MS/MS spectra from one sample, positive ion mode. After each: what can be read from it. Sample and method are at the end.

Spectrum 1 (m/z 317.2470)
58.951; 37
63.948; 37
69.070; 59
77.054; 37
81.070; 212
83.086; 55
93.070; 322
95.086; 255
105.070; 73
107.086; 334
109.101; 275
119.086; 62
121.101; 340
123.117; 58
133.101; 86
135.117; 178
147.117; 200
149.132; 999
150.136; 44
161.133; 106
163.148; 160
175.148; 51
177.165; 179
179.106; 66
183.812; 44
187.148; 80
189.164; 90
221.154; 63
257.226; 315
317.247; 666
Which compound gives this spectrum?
The ion is C21H33O2+. Confidence 1.00. Elutes at 5.3 min.
Peak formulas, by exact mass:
- m/z 69.070 C5H9+
- m/z 81.070 C6H9+
- m/z 83.086 C6H11+
- m/z 93.070 C7H9+
- m/z 95.086 C7H11+
- m/z 105.070 C8H9+
- m/z 107.086 C8H11+
- m/z 109.101 C8H13+
- m/z 119.086 C9H11+ (loss of C12H22O2)
- m/z 121.101 C9H13+ (loss of C12H20O2)
- m/z 123.117 C9H15+ (loss of C12H18O2)
- m/z 133.101 C10H13+ (loss of C11H20O2)
- m/z 135.117 C10H15+ (loss of C11H18O2)
- m/z 147.117 C11H15+ (loss of C10H18O2)
- m/z 149.132 C11H17+ (loss of C10H16O2)
- m/z 161.133 C12H17+ (loss of C9H16O2)
- m/z 163.148 C12H19+ (loss of C9H14O2)
- m/z 175.148 C13H19+ (loss of C8H14O2)
- m/z 177.165 C13H21+ (loss of C8H12O2)
- m/z 179.106 C11H15O2+ (loss of C10H18)
- m/z 187.148 C14H19+ (loss of C7H14O2)
- m/z 189.164 C14H21+ (loss of C7H12O2)
- m/z 221.154 C14H21O2+ (loss of C7H12)
- m/z 257.226 C19H29+ (loss of C2H4O2)
- m/z 317.247 C21H33O2+ precursor

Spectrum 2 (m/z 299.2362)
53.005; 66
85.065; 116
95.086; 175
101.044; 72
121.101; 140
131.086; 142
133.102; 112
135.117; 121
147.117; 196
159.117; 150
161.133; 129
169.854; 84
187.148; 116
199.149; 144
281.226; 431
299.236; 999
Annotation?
The ion is C21H31O+. Class: Steroids and steroid derivatives. Confidence 1.00. Elutes at 5.3 min.
Peak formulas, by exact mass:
- m/z 85.065 C5H9O+
- m/z 95.086 C7H11+
- m/z 121.101 C9H13+ (loss of C12H18O)
- m/z 131.086 C10H11+ (loss of C11H20O)
- m/z 133.102 C10H13+ (loss of C11H18O)
- m/z 135.117 C10H15+ (loss of C11H16O)
- m/z 147.117 C11H15+ (loss of C10H16O)
- m/z 159.117 C12H15+ (loss of C9H16O)
- m/z 161.133 C12H17+ (loss of C9H14O)
- m/z 187.148 C14H19+ (loss of C7H12O)
- m/z 199.149 C15H19+ (loss of C6H12O)
- m/z 281.226 C21H29+ (loss of H2O)
- m/z 299.236 C21H31O+ precursor

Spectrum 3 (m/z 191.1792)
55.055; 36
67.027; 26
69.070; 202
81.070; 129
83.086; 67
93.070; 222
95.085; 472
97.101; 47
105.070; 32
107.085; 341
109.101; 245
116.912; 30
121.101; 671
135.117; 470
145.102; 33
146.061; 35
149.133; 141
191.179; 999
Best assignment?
The ion is C14H23+. Confidence 1.00. Elutes at 5.4 min.
Peak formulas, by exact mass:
- m/z 55.055 C4H7+ (loss of C10H16)
- m/z 69.070 C5H9+ (loss of C9H14)
- m/z 81.070 C6H9+ (loss of C8H14)
- m/z 83.086 C6H11+ (loss of C8H12)
- m/z 93.070 C7H9+ (loss of C7H14)
- m/z 95.085 C7H11+ (loss of C7H12)
- m/z 97.101 C7H13+ (loss of C7H10)
- m/z 105.070 C8H9+ (loss of C6H14)
- m/z 107.085 C8H11+ (loss of C6H12)
- m/z 109.101 C8H13+ (loss of C6H10)
- m/z 121.101 C9H13+ (loss of C5H10)
- m/z 135.117 C10H15+ (loss of C4H8)
- m/z 149.133 C11H17+ (loss of C3H6)
- m/z 191.179 C14H23+ precursor

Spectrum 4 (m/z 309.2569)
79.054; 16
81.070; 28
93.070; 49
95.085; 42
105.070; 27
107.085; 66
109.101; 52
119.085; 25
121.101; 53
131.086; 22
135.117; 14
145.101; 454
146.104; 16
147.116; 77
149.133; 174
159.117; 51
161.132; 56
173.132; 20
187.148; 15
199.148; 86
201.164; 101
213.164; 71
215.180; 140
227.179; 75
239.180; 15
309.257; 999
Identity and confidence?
The ion is C23H33+. Possibly formed in the source. Confidence 0.97. Elutes at 5.4 min.
Peak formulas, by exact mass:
- m/z 81.070 C6H9+
- m/z 93.070 C7H9+
- m/z 95.085 C7H11+
- m/z 105.070 C8H9+
- m/z 107.085 C8H11+
- m/z 109.101 C8H13+
- m/z 119.085 C9H11+ (loss of C14H22)
- m/z 121.101 C9H13+ (loss of C14H20)
- m/z 131.086 C10H11+ (loss of C13H22)
- m/z 145.101 C11H13+ (loss of C12H20)
- m/z 147.116 C11H15+ (loss of C12H18)
- m/z 149.133 C11H17+ (loss of C12H16)
- m/z 159.117 C12H15+ (loss of C11H18)
- m/z 161.132 C12H17+ (loss of C11H16)
- m/z 173.132 C13H17+ (loss of C10H16)
- m/z 199.148 C15H19+ (loss of C8H14)
- m/z 201.164 C15H21+ (loss of C8H12)
- m/z 213.164 C16H21+ (loss of C7H12)
- m/z 215.180 C16H23+ (loss of C7H10)
- m/z 227.179 C17H23+ (loss of C6H10)
- m/z 309.257 C23H33+ precursor

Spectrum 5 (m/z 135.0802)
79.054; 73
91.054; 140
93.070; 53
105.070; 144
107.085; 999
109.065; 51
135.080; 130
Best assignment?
The ion is C9H11O+. Class: Benzene and substituted derivatives. Confidence 1.00. Elutes at 5.5 min.
Peak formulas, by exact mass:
- m/z 79.054 C6H7+ (loss of C3H4O)
- m/z 91.054 C7H7+ (loss of C2H4O)
- m/z 93.070 C7H9+ (loss of C2H2O)
- m/z 105.070 C8H9+ (loss of CH2O)
- m/z 107.085 C8H11+ (loss of CO)
- m/z 109.065 C7H9O+ (loss of C2H2)
- m/z 135.080 C9H11O+ precursor

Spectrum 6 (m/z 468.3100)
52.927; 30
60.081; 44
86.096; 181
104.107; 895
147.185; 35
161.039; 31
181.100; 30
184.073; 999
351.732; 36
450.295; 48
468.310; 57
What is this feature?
Level 3: LPC 14:0 | C22H46NO7P | [M+H]+. Elutes at 5.6 min.
Peak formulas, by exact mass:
- m/z 60.081 C3H10N+
- m/z 86.096 C5H12N+
- m/z 104.107 C5H14NO+
- m/z 184.073 C5H15NO4P+
- m/z 468.310 C22H47NO7P+ precursor

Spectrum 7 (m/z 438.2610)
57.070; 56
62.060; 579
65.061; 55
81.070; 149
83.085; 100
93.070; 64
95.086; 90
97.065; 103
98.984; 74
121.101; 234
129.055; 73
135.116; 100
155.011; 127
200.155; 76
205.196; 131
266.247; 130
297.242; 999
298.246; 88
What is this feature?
lysophosphatidylethanolamine; LPE 15:1; C20H40NO7P; [M+H]+. Double-bond position and branching are not determined. Elutes at 5.7 min.
Peak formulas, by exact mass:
- m/z 57.070 C4H9+
- m/z 62.060 C2H8NO+
- m/z 81.070 C6H9+
- m/z 83.085 C6H11+
- m/z 93.070 C7H9+
- m/z 95.086 C7H11+
- m/z 97.065 C6H9O+
- m/z 98.984 H4O4P+
- m/z 121.101 C9H13+
- m/z 129.055 C6H9O3+
- m/z 135.116 C10H15+
- m/z 155.011 C3H8O5P+
- m/z 205.196 C15H25+
- m/z 266.247 C17H32NO+ (loss of C3H9O6P)
- m/z 297.242 C18H33O3+ (loss of C2H8NO4P)

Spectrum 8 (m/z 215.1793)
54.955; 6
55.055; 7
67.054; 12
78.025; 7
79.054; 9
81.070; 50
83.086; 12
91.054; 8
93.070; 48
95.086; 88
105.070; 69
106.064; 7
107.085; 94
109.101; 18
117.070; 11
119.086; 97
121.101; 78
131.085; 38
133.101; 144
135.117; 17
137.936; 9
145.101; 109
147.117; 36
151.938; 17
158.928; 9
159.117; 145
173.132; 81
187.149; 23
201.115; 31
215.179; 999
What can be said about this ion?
The ion is C16H23+. Confidence 1.00. Elutes at 5.7 min.
Peak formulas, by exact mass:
- m/z 55.055 C4H7+ (loss of C12H16)
- m/z 67.054 C5H7+ (loss of C11H16)
- m/z 79.054 C6H7+ (loss of C10H16)
- m/z 81.070 C6H9+ (loss of C10H14)
- m/z 83.086 C6H11+ (loss of C10H12)
- m/z 91.054 C7H7+ (loss of C9H16)
- m/z 93.070 C7H9+ (loss of C9H14)
- m/z 95.086 C7H11+ (loss of C9H12)
- m/z 105.070 C8H9+ (loss of C8H14)
- m/z 107.085 C8H11+ (loss of C8H12)
- m/z 109.101 C8H13+ (loss of C8H10)
- m/z 117.070 C9H9+ (loss of C7H14)
- m/z 119.086 C9H11+ (loss of C7H12)
- m/z 121.101 C9H13+ (loss of C7H10)
- m/z 131.085 C10H11+ (loss of C6H12)
- m/z 133.101 C10H13+ (loss of C6H10)
- m/z 135.117 C10H15+ (loss of C6H8)
- m/z 145.101 C11H13+ (loss of C5H10)
- m/z 147.117 C11H15+ (loss of C5H8)
- m/z 159.117 C12H15+ (loss of C4H8)
- m/z 173.132 C13H17+ (loss of C3H6)
- m/z 187.149 C14H19+ (loss of C2H4)
- m/z 215.179 C16H23+ precursor

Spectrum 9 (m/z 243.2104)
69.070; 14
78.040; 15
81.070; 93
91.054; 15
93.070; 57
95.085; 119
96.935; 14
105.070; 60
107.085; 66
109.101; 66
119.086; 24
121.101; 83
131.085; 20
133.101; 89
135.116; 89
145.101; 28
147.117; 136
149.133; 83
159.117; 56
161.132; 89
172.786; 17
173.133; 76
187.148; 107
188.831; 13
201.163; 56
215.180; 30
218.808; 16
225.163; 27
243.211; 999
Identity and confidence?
The ion is C18H27+. Confidence 1.00. Elutes at 5.8 min.
Peak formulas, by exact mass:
- m/z 69.070 C5H9+ (loss of C13H18)
- m/z 81.070 C6H9+ (loss of C12H18)
- m/z 91.054 C7H7+ (loss of C11H20)
- m/z 93.070 C7H9+ (loss of C11H18)
- m/z 95.085 C7H11+ (loss of C11H16)
- m/z 105.070 C8H9+ (loss of C10H18)
- m/z 107.085 C8H11+ (loss of C10H16)
- m/z 109.101 C8H13+ (loss of C10H14)
- m/z 119.086 C9H11+ (loss of C9H16)
- m/z 121.101 C9H13+ (loss of C9H14)
- m/z 131.085 C10H11+ (loss of C8H16)
- m/z 133.101 C10H13+ (loss of C8H14)
- m/z 135.116 C10H15+ (loss of C8H12)
- m/z 145.101 C11H13+ (loss of C7H14)
- m/z 147.117 C11H15+ (loss of C7H12)
- m/z 149.133 C11H17+ (loss of C7H10)
- m/z 159.117 C12H15+ (loss of C6H12)
- m/z 161.132 C12H17+ (loss of C6H10)
- m/z 173.133 C13H17+ (loss of C5H10)
- m/z 187.148 C14H19+ (loss of C4H8)
- m/z 201.163 C15H21+ (loss of C3H6)
- m/z 243.211 C18H27+ precursor

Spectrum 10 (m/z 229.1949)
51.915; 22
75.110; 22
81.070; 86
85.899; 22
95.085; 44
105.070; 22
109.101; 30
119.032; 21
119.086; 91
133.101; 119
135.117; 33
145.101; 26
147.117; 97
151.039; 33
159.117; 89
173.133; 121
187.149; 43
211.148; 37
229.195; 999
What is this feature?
The ion is C17H25+. Confidence 0.99. Elutes at 5.8 min.
Possible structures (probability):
- CC1(CO)CCCC2(C)C3=C(C=CCC3)CCC12 as [M+H-H2O]+: 0.06
- CC12CCCC(O)(C1)C1CC3(CCCC3)C1C(O)C2 as [M+H-2H2O]+: 0.04
- Acetylcedrene, CC(=O)C1=C(C)C2CC3(C1)C(C)CCC3C2(C)C as [M+H-H2O]+: 0.04
- none of these: 0.86
Peak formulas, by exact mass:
- m/z 81.070 C6H9+ (loss of C11H16)
- m/z 95.085 C7H11+ (loss of C10H14)
- m/z 105.070 C8H9+ (loss of C9H16)
- m/z 109.101 C8H13+ (loss of C9H12)
- m/z 119.086 C9H11+ (loss of C8H14)
- m/z 133.101 C10H13+ (loss of C7H12)
- m/z 135.117 C10H15+ (loss of C7H10)
- m/z 145.101 C11H13+ (loss of C6H12)
- m/z 147.117 C11H15+ (loss of C6H10)
- m/z 159.117 C12H15+ (loss of C5H10)
- m/z 173.133 C13H17+ (loss of C4H8)
- m/z 187.149 C14H19+ (loss of C3H6)
- m/z 229.195 C17H25+ precursor

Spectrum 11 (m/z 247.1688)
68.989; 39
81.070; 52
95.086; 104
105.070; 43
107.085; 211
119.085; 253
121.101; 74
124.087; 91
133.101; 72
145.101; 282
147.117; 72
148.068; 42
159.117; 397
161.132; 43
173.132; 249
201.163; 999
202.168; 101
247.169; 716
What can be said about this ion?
The ion is C16H23O2+. Confidence 1.00. Elutes at 5.8 min.
Peak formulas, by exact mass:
- m/z 81.070 C6H9+ (loss of C10H14O2)
- m/z 95.086 C7H11+ (loss of C9H12O2)
- m/z 105.070 C8H9+ (loss of C8H14O2)
- m/z 107.085 C8H11+ (loss of C8H12O2)
- m/z 119.085 C9H11+ (loss of C7H12O2)
- m/z 121.101 C9H13+ (loss of C7H10O2)
- m/z 133.101 C10H13+ (loss of C6H10O2)
- m/z 145.101 C11H13+ (loss of C5H10O2)
- m/z 147.117 C11H15+ (loss of C5H8O2)
- m/z 159.117 C12H15+ (loss of C4H8O2)
- m/z 161.132 C12H17+ (loss of C4H6O2)
- m/z 173.132 C13H17+ (loss of C3H6O2)
- m/z 201.163 C15H21+ (loss of CH2O2)
- m/z 247.169 C16H23O2+ precursor

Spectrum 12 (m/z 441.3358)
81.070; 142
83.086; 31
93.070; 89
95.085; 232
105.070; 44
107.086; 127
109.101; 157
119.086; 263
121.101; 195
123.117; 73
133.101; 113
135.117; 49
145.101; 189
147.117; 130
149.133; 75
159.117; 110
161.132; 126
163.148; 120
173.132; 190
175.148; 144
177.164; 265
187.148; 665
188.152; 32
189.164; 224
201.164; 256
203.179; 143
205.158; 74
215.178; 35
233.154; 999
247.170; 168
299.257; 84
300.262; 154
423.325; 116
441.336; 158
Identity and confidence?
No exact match. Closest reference: 3-Hydroxy-11-ursen-28,13-olide, CC1CCC23CCC4(C)C5(C)CCC6C(C)(C)C(O)CCC6(C)C5C=CC4(OC2=O)C3C1C ([M+H]+ 455.3520), shifted by -14.0157 (-CH2). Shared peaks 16, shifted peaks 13. Ion C29H45O3+, neutral C29H44O3. Treat the relationship as a lead only. Elutes at 5.8 min.
Peak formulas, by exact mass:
- m/z 81.070 C6H9+
- m/z 93.070 C7H9+
- m/z 95.085 C7H11+
- m/z 105.070 C8H9+
- m/z 107.086 C8H11+
- m/z 109.101 C8H13+
- m/z 119.086 C9H11+
- m/z 121.101 C9H13+
- m/z 123.117 C9H15+
- m/z 133.101 C10H13+
- m/z 135.117 C10H15+
- m/z 145.101 C11H13+
- m/z 147.117 C11H15+
- m/z 149.133 C11H17+
- m/z 159.117 C12H15+
- m/z 161.132 C12H17+
- m/z 163.148 C12H19+
- m/z 173.132 C13H17+
- m/z 175.148 C13H19+
- m/z 177.164 C13H21+
- m/z 187.148 C14H19+
- m/z 189.164 C14H21+
- m/z 201.164 C15H21+
- m/z 203.179 C15H23+
- m/z 233.154 C15H21O2+
- m/z 247.170 C16H23O2+ (loss of C13H22O)
- m/z 423.325 C29H43O2+ (loss of H2O)
- m/z 441.336 C29H45O3+ precursor

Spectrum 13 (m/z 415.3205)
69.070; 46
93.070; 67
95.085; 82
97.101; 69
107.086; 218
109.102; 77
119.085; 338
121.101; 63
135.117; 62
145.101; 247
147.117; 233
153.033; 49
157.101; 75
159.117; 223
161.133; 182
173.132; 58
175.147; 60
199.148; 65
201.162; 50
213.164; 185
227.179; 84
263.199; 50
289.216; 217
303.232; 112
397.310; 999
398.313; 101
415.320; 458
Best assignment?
The ion is C27H43O3+. Class: Steroids and steroid derivatives. Confidence 1.00. Elutes at 5.8 min.
Peak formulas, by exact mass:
- m/z 69.070 C5H9+
- m/z 93.070 C7H9+
- m/z 95.085 C7H11+
- m/z 97.101 C7H13+
- m/z 107.086 C8H11+
- m/z 109.102 C8H13+
- m/z 119.085 C9H11+
- m/z 121.101 C9H13+
- m/z 135.117 C10H15+
- m/z 145.101 C11H13+
- m/z 147.117 C11H15+
- m/z 157.101 C12H13+
- m/z 159.117 C12H15+
- m/z 161.133 C12H17+
- m/z 173.132 C13H17+
- m/z 175.147 C13H19+
- m/z 199.148 C15H19+
- m/z 213.164 C16H21+
- m/z 227.179 C17H23+ (loss of C10H20O3)
- m/z 289.216 C19H29O2+ (loss of C8H14O)
- m/z 303.232 C20H31O2+ (loss of C7H12O)
- m/z 397.310 C27H41O2+ (loss of H2O)
- m/z 415.320 C27H43O3+ precursor

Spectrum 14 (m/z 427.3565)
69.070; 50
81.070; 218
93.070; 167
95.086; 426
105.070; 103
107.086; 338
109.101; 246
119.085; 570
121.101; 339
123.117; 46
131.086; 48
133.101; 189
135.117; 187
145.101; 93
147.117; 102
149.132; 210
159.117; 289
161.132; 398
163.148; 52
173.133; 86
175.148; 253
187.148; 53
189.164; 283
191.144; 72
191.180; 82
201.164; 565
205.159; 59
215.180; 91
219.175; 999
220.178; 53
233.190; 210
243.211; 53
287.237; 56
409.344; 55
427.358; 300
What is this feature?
The ion is C29H47O2+. Class: Prenol lipids. Confidence 1.00. Elutes at 5.9 min.
Peak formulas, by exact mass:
- m/z 69.070 C5H9+
- m/z 81.070 C6H9+
- m/z 93.070 C7H9+
- m/z 95.086 C7H11+
- m/z 105.070 C8H9+
- m/z 107.086 C8H11+
- m/z 109.101 C8H13+
- m/z 119.085 C9H11+
- m/z 121.101 C9H13+
- m/z 123.117 C9H15+
- m/z 131.086 C10H11+
- m/z 133.101 C10H13+
- m/z 135.117 C10H15+
- m/z 145.101 C11H13+
- m/z 147.117 C11H15+
- m/z 149.132 C11H17+
- m/z 159.117 C12H15+
- m/z 161.132 C12H17+
- m/z 163.148 C12H19+
- m/z 173.133 C13H17+
- m/z 175.148 C13H19+
- m/z 187.148 C14H19+
- m/z 189.164 C14H21+
- m/z 191.144 C13H19O+
- m/z 191.180 C14H23+
- m/z 201.164 C15H21+
- m/z 205.159 C14H21O+
- m/z 215.180 C16H23+
- m/z 219.175 C15H23O+
- m/z 233.190 C16H25O+ (loss of C13H22O)
- m/z 243.211 C18H27+ (loss of C11H20O2)
- m/z 287.237 C20H31O+ (loss of C9H16O)
- m/z 427.358 C29H47O2+ precursor

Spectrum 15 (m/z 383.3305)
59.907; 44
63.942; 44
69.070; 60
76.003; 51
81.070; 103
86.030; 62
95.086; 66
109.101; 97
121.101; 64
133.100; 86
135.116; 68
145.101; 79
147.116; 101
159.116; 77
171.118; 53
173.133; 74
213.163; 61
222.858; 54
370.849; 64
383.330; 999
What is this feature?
The ion is C27H43O+. Class: Steroids and steroid derivatives. Confidence 0.99. Elutes at 6.0 min.
Possible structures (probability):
- alfacalcidol, C=C1C(=CC=C2CCCC3(C)C2CCC3C(C)CCCC(C)C)CC(O)CC1O as [M+H-H2O]+: 0.13
- 24,25-didehydrovitamin D3, C=C1CCC(O)CC1=CC=C1CCCC2(C)C1CCC2C(C)CCC=C(C)C as [M+H]+: 0.10
- 24-Dehydroprevitamin D3, CC(C)=CCCC(C)C1CCC2C(C=CC3=C(C)CCC(O)C3)=CCCC21C as [M+H]+: 0.09
- 20,22-dihydroxycholesterol, CC(C)CCC(O)C(C)(O)C1CCC2C3CC=C4CC(O)CCC4(C)C3CCC21C as [M+H-2H2O]+: 0.07
- zymosterone, CC(C)=CCCC(C)C1CCC2C3=C(CCC21C)C1(C)CCC(=O)CC1CC3 as [M+H]+: 0.07
- none of these: 0.54
Peak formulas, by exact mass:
- m/z 69.070 C5H9+
- m/z 81.070 C6H9+
- m/z 95.086 C7H11+
- m/z 109.101 C8H13+
- m/z 121.101 C9H13+
- m/z 133.100 C10H13+
- m/z 135.116 C10H15+
- m/z 145.101 C11H13+
- m/z 147.116 C11H15+
- m/z 159.116 C12H15+
- m/z 173.133 C13H17+
- m/z 213.163 C16H21+ (loss of C11H22O)
- m/z 383.330 C27H43O+ precursor

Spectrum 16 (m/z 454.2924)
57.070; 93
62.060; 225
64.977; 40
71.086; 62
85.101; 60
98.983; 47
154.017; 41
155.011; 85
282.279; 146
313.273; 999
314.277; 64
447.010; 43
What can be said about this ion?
Fragments are those of a lysophosphatidylethanolamine. Mass fits LPE 16:0, C21H44NO7P, as [M+H]+. Elutes at 6.2 min.
Peak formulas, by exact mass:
- m/z 57.070 C4H9+
- m/z 62.060 C2H8NO+
- m/z 71.086 C5H11+
- m/z 85.101 C6H13+
- m/z 98.983 H4O4P+
- m/z 155.011 C3H8O5P+
- m/z 282.279 C18H36NO+ (loss of C3H9O6P)
- m/z 313.273 C19H37O3+ (loss of C2H8NO4P)

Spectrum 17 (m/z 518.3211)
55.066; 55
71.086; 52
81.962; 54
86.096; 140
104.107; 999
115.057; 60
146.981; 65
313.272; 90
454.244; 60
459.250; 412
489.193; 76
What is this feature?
C24H50NO7P, seen as [M+Na]+: LPC 16:0. Branching and the place of the chain on the backbone are not determined. Belongs to lysophosphatidylcholine. Elutes at 6.2 min.
Peak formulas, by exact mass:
- m/z 86.096 C5H12N+
- m/z 104.107 C5H14NO+
- m/z 146.981 C2H5NaO4P+
- m/z 459.250 C21H41NaO7P+ (loss of C3H9N)

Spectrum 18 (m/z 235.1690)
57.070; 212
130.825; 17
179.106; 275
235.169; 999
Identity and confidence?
C15H23O2+; most likely C15H22O2 as [M+H]+. No structure assigned. Confidence 0.96. Elutes at 6.3 min.
Possible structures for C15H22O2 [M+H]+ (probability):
- 3,5-Ditert-butyl-4-hydroxybenzaldehyde, CC(C)(C)c1cc(C=O)cc(C(C)(C)C)c1O: 0.22
- 1-(4-butoxyphenyl)pentan-1-one, CCCCOc1ccc(C(=O)CCCC)cc1: 0.12
- 3,5-Di-tert-butylsalicylaldehyde, CC(C)(C)c1cc(C=O)c(O)c(C(C)(C)C)c1: 0.12
- none of these: 0.54
Peak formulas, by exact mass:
- m/z 57.070 C4H9+ (loss of C11H14O2)
- m/z 179.106 C11H15O2+ (loss of C4H8)
- m/z 235.169 C15H23O2+ precursor

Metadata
Organism: Rattus norvegicus
MS platform: Q Exactive
Study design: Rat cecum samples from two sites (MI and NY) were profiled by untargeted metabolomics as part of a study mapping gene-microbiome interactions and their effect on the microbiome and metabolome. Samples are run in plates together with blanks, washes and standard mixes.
Run details: setting: site MI; method: C18 reverse phase, positive mode, Q Exactive; material: cecum; extract: 50% MeOH
Data set: CMI - SEED - Cecum Metabolomics
